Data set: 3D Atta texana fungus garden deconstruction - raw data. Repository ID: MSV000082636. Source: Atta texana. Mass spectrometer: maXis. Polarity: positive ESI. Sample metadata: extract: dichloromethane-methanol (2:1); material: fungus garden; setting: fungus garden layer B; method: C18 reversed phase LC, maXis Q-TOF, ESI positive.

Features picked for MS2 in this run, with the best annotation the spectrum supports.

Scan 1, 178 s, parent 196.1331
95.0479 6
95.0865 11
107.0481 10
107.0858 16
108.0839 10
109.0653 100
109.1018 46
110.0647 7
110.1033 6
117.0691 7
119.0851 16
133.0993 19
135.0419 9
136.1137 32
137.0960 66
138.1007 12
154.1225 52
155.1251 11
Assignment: Ion formula C11H18NO2+; adduct and structure open. Estimated probability 1.00.
Peak formulas, by exact mass: 107.0481 C7H7O+; 107.0858 C8H11+; 109.0653 C7H9O+; 109.1018 C8H13+; 117.0691 C9H9+; 119.0851 C9H11+; 137.0960 C9H13O+; 154.1225 C9H16NO+

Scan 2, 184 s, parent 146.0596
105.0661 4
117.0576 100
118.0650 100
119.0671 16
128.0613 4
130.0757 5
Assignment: Ion formula C9H8NO+; adduct and structure open. Estimated probability 1.00.
Peak formulas, by exact mass: 117.0576 C8H7N+•; 118.0650 C8H8N+

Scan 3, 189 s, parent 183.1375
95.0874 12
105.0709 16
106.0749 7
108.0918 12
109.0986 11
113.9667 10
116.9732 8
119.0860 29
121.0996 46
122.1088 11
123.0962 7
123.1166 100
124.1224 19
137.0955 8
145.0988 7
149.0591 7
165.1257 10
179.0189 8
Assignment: C11H19O2+; most likely C11H18O2 as [M+H]+. No structure assigned. Estimated probability 0.92.
Peak formulas, by exact mass: 119.0860 C9H11+; 123.1166 C9H15+; 137.0955 C9H13O+
Possible structures for C11H18O2 [M+H]+ (probability): 6-(3-hexenyl)tetrahydro-2H-pyran-2-one, CCC=CCCC1CCCC(=O)O1: 0.24; C=CCC1C(COC(C)=O)C1(C)C: 0.09; other: 0.67

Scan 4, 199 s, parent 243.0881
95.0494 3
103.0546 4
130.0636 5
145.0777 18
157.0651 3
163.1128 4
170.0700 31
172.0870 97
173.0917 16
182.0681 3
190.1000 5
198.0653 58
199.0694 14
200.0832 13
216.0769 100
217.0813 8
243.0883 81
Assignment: [M+H]+, C12H10N4O2, Cc1cc2nc3[nH]c(=O)[nH]c(=O)c3nc2cc1C, lumichrome [level 2] A positional isomer or stereoisomer could give the same spectrum. (Pteridines and derivatives).
Peak formulas, by exact mass: 103.0546 C8H7+; 172.0870 C10H10N3+; 198.0653 C11H8N3O+; 216.0769 C11H10N3O2+; 243.0883 precursor

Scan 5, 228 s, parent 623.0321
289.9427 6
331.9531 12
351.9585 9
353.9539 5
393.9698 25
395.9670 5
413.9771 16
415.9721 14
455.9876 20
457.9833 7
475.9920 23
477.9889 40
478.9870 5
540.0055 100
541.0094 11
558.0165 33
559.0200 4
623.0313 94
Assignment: Unknown.

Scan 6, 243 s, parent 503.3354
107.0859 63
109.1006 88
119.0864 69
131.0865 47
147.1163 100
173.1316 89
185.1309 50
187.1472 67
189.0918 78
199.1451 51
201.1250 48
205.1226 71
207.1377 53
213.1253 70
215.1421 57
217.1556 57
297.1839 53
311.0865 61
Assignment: Ion formula C30H47O6+; adduct and structure open. Estimated probability 0.94.
Peak formulas, by exact mass: 107.0859 C8H11+; 109.1006 C8H13+; 119.0864 C9H11+; 147.1163 C11H15+; 173.1316 C13H17+; 187.1472 C14H19+; 189.0918 C12H13O2+; 205.1226 C13H17O2+; 207.1377 C13H19O2+; 215.1421 C15H19O+; 297.1839 C20H25O2+

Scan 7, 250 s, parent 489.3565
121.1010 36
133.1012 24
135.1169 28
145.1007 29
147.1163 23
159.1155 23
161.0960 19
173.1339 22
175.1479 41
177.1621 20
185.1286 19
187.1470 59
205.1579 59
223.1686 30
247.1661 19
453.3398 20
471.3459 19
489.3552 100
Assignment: Ion formula C30H49O5+; adduct and structure open. Likely class: Prenol lipids. Estimated probability 1.00.
Peak formulas, by exact mass: 121.1010 C9H13+; 133.1012 C10H13+; 135.1169 C10H15+; 145.1007 C11H13+; 147.1163 C11H15+; 161.0960 C11H13O+; 175.1479 C13H19+; 187.1470 C14H19+; 205.1579 C14H21O+; 223.1686 C14H23O2+; 471.3459 C30H47O4+; 489.3552 precursor

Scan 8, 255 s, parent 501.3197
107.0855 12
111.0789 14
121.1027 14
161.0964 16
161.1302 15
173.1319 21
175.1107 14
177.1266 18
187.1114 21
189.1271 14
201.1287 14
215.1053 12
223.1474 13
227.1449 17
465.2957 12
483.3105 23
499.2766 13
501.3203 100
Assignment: Ion formula C30H45O6+; adduct and structure open. Estimated probability 0.95.
Peak formulas, by exact mass: 107.0855 C8H11+; 161.0964 C11H13O+; 173.1319 C13H17+; 175.1107 C12H15O+; 177.1266 C12H17O+; 187.1114 C13H15O+; 189.1271 C13H17O+; 223.1474 C17H19+; 483.3105 C30H43O5+; 501.3203 precursor
